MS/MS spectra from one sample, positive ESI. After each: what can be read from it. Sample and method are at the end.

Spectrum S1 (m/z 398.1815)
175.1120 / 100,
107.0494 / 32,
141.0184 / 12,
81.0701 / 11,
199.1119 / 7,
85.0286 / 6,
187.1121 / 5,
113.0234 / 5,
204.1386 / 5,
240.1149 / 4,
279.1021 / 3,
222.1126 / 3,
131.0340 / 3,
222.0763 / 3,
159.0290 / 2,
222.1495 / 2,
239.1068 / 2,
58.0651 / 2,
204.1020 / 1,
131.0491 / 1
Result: Ion formula C19H28NO8+; adduct and structure open. Likely class: Organooxygen compounds. Energy setting: 40.
Peak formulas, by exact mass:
  81.0701 C6H9+
  85.0286 C4H5O2+
  107.0494 C7H7O+
  113.0234 C5H5O3+
  141.0184 C6H5O4+
  175.1120 C12H15O+
  187.1121 C13H15O+
  199.1119 C14H15O+
  204.1386 C13H18NO+

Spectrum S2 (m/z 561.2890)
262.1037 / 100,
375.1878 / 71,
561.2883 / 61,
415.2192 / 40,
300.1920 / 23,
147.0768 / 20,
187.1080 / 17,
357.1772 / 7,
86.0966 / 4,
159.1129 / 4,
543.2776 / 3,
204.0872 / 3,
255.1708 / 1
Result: C23H41N6O10+; most likely C23H40N6O10 as [M+H]+. No structure assigned. Energy setting: 15.
Peak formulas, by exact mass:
  86.0966 C5H12N+
  147.0768 C5H11N2O3+
  187.1080 C8H15N2O3+
  262.1037 C9H16N3O6+
  300.1920 C14H26N3O4+
  375.1878 C15H27N4O7+
  415.2192 C18H31N4O7+
  561.2883 precursor

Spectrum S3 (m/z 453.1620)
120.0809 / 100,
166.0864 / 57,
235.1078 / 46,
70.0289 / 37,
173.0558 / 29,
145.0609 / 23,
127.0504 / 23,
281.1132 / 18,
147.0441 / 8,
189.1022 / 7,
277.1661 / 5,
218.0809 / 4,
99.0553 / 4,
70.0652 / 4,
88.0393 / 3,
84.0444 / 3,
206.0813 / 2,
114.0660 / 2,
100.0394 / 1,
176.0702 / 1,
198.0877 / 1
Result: C19H25N4O9+; most likely C19H24N4O9 as [M+H]+. No structure assigned. Likely class: Polypeptides. Energy setting: 40.
Structure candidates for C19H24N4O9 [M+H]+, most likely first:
  NC(CC(=O)O)C(=O)NCC(=O)NC(CC(=O)O)C(=O)NC(Cc1ccccc1)C(=O)O (in silico): 0.13
  NC(CC(=O)O)C(=O)NCC(=O)NC(CC(=O)NC(Cc1ccccc1)C(=O)O)C(=O)O (in silico): 0.03
  not listed: 0.84
Peak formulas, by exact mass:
  70.0289 C3H4NO+
  99.0553 C4H7N2O+
  120.0809 C8H10N+
  127.0504 C5H7N2O2+
  145.0609 C5H9N2O3+
  147.0441 C9H7O2+
  166.0864 C9H12NO2+
  173.0558 C6H9N2O4+
  189.1022 C11H13N2O+
  218.0809 C12H12NO3+
  235.1078 C12H15N2O3+
  277.1661 C14H21N4O2+
  281.1132 C13H17N2O5+

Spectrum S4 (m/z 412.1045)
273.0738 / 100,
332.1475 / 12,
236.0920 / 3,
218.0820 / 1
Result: Ion formula C16H23NNaO8S+; adduct and structure open. This ion alone may not settle the call. Energy setting: 25.
Peak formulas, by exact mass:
  273.0738 C13H14NaO5+
  332.1475 C16H23NNaO5+ (SO3 lost)

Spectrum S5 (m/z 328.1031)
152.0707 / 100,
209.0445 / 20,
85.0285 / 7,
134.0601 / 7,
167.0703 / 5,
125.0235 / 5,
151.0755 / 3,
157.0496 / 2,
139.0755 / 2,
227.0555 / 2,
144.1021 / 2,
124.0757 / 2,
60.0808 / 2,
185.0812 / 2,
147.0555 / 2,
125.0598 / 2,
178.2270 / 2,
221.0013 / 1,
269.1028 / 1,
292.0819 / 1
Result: Ion formula C14H18NO8+; adduct and structure open. Energy setting: 30.
Peak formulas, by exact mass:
  85.0285 C4H5O2+
  125.0235 C6H5O3+
  134.0601 C8H8NO+
  152.0707 C8H10NO2+
  167.0703 C9H11O3+
  209.0445 C10H9O5+

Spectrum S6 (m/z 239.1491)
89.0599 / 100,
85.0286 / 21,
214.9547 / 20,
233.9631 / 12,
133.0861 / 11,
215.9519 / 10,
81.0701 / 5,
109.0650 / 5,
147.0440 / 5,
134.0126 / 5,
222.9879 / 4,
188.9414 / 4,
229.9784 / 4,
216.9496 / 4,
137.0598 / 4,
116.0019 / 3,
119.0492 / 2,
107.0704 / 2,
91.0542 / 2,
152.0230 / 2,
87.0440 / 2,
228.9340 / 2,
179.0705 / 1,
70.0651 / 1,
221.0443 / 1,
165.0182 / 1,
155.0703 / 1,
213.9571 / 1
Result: C10H23O6+; most likely C10H22O6 as [M+H]+. No structure assigned. Energy setting: 30.
Structure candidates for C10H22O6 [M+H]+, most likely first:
  pentaethylene glycol, OCCOCCOCCOCCOCCO: 0.43
  not listed: 0.57
Peak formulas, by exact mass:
  81.0701 C6H9+
  85.0286 C4H5O2+
  89.0599 C4H9O2+
  109.0650 C7H9O+
  133.0861 C6H13O3+

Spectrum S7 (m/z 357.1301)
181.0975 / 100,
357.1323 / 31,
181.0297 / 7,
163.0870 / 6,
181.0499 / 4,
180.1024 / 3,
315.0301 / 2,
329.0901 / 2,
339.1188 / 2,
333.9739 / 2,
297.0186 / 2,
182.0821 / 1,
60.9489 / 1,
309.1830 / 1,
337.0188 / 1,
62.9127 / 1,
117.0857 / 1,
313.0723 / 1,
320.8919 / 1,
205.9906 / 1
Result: Ion formula C15H21N2O8+; adduct and structure open. This ion alone may not settle the call. Energy setting: 15.
Peak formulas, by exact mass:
  163.0870 C9H11N2O+
  181.0975 C9H13N2O2+
  357.1323 precursor

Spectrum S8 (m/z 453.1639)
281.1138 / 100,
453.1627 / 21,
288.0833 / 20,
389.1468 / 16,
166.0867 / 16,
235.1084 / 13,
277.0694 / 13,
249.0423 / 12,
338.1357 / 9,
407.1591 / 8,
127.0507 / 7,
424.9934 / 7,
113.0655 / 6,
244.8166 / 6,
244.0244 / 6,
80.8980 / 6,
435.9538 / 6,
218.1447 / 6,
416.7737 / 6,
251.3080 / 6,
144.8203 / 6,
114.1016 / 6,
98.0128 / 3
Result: C19H25N4O9+; most likely C19H24N4O9 as [M+H]+. No structure assigned. Likely class: Polypeptides. Energy setting: 20.
Structure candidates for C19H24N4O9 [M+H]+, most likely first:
  NC(CC(=O)O)C(=O)NCC(=O)NC(CC(=O)O)C(=O)NC(Cc1ccccc1)C(=O)O (in silico): 0.13
  not listed: 0.87
Peak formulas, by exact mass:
  127.0507 C5H7N2O2+
  166.0867 C9H12NO2+
  235.1084 C12H15N2O3+
  277.0694 C12H11N3O5+•
  281.1138 C13H17N2O5+
  288.0833 C10H14N3O7+
  338.1357 C15H20N3O6+
  389.1468 C18H21N4O6+ (CH2O2 + H2O lost)
  453.1627 precursor

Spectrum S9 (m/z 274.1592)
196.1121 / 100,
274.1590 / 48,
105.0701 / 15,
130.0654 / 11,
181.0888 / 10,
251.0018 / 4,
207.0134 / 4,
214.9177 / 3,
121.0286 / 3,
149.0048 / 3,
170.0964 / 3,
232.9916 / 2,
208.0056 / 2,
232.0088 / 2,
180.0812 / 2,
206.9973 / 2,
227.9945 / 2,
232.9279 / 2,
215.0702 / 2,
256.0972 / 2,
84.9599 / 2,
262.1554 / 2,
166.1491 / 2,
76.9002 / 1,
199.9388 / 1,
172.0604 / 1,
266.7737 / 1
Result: C20H20N+; most likely C20H19N as [M+H]+. No structure assigned. Energy setting: 25.
Structure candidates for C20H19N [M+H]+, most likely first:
  N-phenyl-2-(1-phenylethyl)aniline, CC(c1ccccc1)c1ccccc1Nc1ccccc1: 0.40
  CC(c1ccccc1)c1cccc(-c2ccccc2)c1N (in silico): 0.07
  not listed: 0.53
Peak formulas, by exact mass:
  105.0701 C8H9+
  130.0654 C9H8N+
  196.1121 C14H14N+ (C6H6 lost)
  274.1590 precursor

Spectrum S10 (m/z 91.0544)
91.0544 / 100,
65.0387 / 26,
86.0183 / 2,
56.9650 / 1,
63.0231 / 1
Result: Ion formula C7H7+; adduct and structure open. Energy setting: 25.
Peak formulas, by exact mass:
  65.0387 C5H5+ (C2H2 lost)
  91.0544 precursor

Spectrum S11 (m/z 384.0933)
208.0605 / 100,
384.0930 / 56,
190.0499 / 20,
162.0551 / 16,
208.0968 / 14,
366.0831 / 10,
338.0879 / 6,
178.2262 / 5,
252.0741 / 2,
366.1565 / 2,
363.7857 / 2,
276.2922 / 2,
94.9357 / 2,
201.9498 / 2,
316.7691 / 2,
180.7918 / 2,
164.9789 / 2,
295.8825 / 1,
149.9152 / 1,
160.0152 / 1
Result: C16H18NO10+; most likely C16H17NO10 as [M+H]+. No structure assigned. Energy setting: 15.
Peak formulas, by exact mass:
  162.0551 C9H8NO2+
  190.0499 C10H8NO3+
  208.0605 C10H10NO4+
  208.0968 C11H14NO3+
  338.0879 C15H16NO8+ (CH2O2 lost)
  366.0831 C16H16NO9+ (H2O lost)
  384.0930 precursor

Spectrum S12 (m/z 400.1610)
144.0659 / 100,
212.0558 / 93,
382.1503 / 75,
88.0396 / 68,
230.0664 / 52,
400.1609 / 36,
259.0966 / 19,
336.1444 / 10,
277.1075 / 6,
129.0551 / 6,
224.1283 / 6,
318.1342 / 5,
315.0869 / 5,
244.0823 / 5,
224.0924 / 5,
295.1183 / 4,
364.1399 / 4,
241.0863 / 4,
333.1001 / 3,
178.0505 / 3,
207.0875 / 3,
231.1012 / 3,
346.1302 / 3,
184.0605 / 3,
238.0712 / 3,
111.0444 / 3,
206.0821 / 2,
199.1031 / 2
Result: Ion formula C18H26NO9+; adduct and structure open. Energy setting: 25.
Peak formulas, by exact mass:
  88.0396 C3H6NO2+
  129.0551 C6H9O3+
  144.0659 C6H10NO3+
  212.0558 C9H10NO5+
  224.0924 C11H14NO4+
  224.1283 C12H18NO3+
  230.0664 C9H12NO6+
  244.0823 C10H14NO6+
  259.0966 C15H15O4+
  277.1075 C15H17O5+
  295.1183 C15H19O6+
  315.0869 C17H15O6+ (CH11NO3 lost)
  318.1342 C17H20NO5+ (CH6O4 lost)
  336.1444 C17H22NO6+ (CH2O2 + H2O lost)
  382.1503 C18H24NO8+ (H2O lost)
  400.1609 precursor

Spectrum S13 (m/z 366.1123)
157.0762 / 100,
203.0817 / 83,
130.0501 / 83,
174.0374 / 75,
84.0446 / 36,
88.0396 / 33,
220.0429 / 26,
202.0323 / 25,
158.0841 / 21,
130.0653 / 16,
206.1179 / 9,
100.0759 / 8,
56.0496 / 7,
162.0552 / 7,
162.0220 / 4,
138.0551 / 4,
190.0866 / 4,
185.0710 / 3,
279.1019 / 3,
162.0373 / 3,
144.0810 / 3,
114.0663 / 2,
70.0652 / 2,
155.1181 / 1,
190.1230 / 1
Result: Best ion formula, uncertain: C16H20N3O5S+. Energy setting: 40.
Structure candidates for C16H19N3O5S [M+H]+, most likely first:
  CC(=O)NC(CSC(c1c[nH]c2ccccc12)C(N)C(=O)O)C(=O)O (in silico): 0.17
  not listed: 0.83
Peak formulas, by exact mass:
  56.0496 C3H6N+
  84.0446 C4H6NO+
  88.0396 C3H6NO2+
  100.0759 C5H10NO+
  130.0501 C5H8NO3+
  130.0653 C9H8N+
  157.0762 C10H9N2+
  158.0841 C10H10N2+•
  162.0220 C5H8NO3S+
  162.0552 C9H8NO2+
  174.0374 C10H8NS+
  202.0323 C11H8NOS+
  203.0817 C11H11N2O2+
  206.1179 C12H16NO2+
  220.0429 C11H10NO2S+

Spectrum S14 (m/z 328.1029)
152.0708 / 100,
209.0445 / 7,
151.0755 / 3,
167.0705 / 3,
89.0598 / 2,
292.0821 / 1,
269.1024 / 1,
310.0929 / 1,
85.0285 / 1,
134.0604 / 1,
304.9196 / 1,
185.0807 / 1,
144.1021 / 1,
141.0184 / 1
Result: Ion formula C14H18NO8+; adduct and structure open. Energy setting: 20.
Peak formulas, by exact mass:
  152.0708 C8H10NO2+
  209.0445 C10H9O5+

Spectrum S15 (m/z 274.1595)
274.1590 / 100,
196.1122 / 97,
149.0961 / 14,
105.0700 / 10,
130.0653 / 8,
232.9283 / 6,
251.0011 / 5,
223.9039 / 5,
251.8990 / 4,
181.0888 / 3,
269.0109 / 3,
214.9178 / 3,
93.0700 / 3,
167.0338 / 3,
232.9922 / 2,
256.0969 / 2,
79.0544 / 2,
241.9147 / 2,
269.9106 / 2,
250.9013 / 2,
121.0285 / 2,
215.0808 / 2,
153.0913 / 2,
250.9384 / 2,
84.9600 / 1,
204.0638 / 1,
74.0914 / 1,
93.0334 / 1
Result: C20H20N+; most likely C20H19N as [M+H]+. No structure assigned. Energy setting: 20.
Structure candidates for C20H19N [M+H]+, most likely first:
  N-phenyl-2-(1-phenylethyl)aniline, CC(c1ccccc1)c1ccccc1Nc1ccccc1: 0.40
  CC(c1ccccc1)c1cccc(-c2ccccc2)c1N (in silico): 0.07
  not listed: 0.53
Peak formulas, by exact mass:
  105.0700 C8H9+
  130.0653 C9H8N+
  196.1122 C14H14N+ (C6H6 lost)
  274.1590 precursor

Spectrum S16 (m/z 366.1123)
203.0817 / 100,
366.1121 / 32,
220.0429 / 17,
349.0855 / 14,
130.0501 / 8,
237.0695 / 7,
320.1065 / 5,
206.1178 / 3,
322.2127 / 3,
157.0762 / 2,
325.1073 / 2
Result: C16H20N3O5S+; most likely C16H19N3O5S as [M+H]+. No structure assigned. Likely class: Carboxylic acids and derivatives. Energy setting: 15.
Peak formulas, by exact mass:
  130.0501 C5H8NO3+
  203.0817 C11H11N2O2+
  220.0429 C11H10NO2S+
  237.0695 C11H13N2O2S+
  320.1065 C15H18N3O3S+ (CH2O2 lost)
  349.0855 C16H17N2O5S+ (NH3 lost)
  366.1121 precursor

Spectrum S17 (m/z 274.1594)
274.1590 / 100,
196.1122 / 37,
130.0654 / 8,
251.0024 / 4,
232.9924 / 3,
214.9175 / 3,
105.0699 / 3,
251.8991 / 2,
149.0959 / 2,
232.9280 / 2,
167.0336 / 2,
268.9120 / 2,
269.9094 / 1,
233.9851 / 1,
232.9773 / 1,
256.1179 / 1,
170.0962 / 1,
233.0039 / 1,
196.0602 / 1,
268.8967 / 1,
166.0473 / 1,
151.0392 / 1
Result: C20H20N+; most likely C20H19N as [M+H]+. No structure assigned. Energy setting: 15.
Structure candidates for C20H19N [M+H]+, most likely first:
  N-phenyl-2-(1-phenylethyl)aniline, CC(c1ccccc1)c1ccccc1Nc1ccccc1: 0.40
  CC(c1ccccc1)c1cccc(-c2ccccc2)c1N (in silico): 0.07
  not listed: 0.53
Peak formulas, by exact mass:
  105.0699 C8H9+
  130.0654 C9H8N+
  196.1122 C14H14N+ (C6H6 lost)
  274.1590 precursor

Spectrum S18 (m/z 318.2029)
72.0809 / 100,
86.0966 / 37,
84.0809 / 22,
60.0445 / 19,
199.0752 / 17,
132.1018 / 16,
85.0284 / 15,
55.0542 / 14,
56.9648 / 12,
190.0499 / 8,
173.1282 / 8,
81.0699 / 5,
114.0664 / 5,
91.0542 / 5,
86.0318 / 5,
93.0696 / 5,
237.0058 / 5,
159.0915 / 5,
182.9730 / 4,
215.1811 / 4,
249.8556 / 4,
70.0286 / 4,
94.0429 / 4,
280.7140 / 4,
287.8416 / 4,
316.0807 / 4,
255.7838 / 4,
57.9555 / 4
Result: C14H28N3O5+; most likely C14H27N3O5 as [M+H]+. No structure assigned. Energy setting: 50.
Structure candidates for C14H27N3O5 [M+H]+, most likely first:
  Val-Ser-Ile, CCC(C)C(NC(=O)C(CO)NC(=O)C(N)C(C)C)C(=O)O: 0.08
  Val-Ser-Leu, CC(C)CC(NC(=O)C(CO)NC(=O)C(N)C(C)C)C(=O)O: 0.04
  not listed: 0.88
Peak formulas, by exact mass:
  55.0542 C4H7+
  60.0445 C2H6NO+
  70.0286 C3H4NO+
  72.0809 C4H10N+
  81.0699 C6H9+
  84.0809 C5H10N+
  85.0284 C4H5O2+
  86.0966 C5H12N+
  91.0542 C7H7+
  93.0696 C7H9+
  114.0664 C4H8N3O+
  132.1018 C6H14NO2+
  159.0915 C10H11N2+
  173.1282 C8H17N2O2+

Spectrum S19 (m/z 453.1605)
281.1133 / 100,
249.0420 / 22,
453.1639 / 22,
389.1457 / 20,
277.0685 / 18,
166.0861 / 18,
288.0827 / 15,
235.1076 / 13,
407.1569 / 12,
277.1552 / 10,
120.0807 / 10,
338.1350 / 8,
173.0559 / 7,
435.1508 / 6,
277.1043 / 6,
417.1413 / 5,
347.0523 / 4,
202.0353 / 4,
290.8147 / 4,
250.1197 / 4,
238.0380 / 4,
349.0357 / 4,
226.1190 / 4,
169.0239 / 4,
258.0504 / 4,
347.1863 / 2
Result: C19H25N4O9+; most likely C19H24N4O9 as [M+H]+. No structure assigned. Likely class: Polypeptides. Energy setting: 20.
Structure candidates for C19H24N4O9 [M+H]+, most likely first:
  NC(CC(=O)O)C(=O)NCC(=O)NC(CC(=O)O)C(=O)NC(Cc1ccccc1)C(=O)O (in silico): 0.13
  not listed: 0.87
Peak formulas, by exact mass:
  120.0807 C8H10N+
  166.0861 C9H12NO2+
  173.0559 C6H9N2O4+
  202.0353 C7H8NO6+
  235.1076 C12H15N2O3+
  250.1197 C12H16N3O3+
  277.1043 C10H17N2O7+
  277.1552 C15H21N2O3+
  281.1133 C13H17N2O5+
  288.0827 C10H14N3O7+
  338.1350 C15H20N3O6+
  389.1457 C18H21N4O6+ (CH2O2 + H2O lost)
  407.1569 C18H23N4O7+ (CH2O2 lost)
  417.1413 C19H21N4O7+ (2 H2O lost)
  435.1508 C19H23N4O8+ (H2O lost)
  453.1639 precursor

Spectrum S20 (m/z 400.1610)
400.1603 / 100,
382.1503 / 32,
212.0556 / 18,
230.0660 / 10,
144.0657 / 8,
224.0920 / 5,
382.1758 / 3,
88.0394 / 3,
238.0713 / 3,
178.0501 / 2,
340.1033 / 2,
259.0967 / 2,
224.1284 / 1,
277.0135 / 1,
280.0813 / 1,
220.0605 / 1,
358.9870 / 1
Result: C18H26NO9+; most likely C18H25NO9 as [M+H]+. No structure assigned. Energy setting: 15.
Peak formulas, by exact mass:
  88.0394 C3H6NO2+
  144.0657 C6H10NO3+
  178.0501 C9H8NO3+
  212.0556 C9H10NO5+
  224.0920 C11H14NO4+
  224.1284 C12H18NO3+
  230.0660 C9H12NO6+
  238.0713 C11H12NO5+
  259.0967 C15H15O4+
  340.1033 C15H18NO8+ (C3H8O lost)
  382.1503 C18H24NO8+ (H2O lost)
  400.1603 precursor

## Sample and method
Species named by the depositors: Homo sapiens
Project: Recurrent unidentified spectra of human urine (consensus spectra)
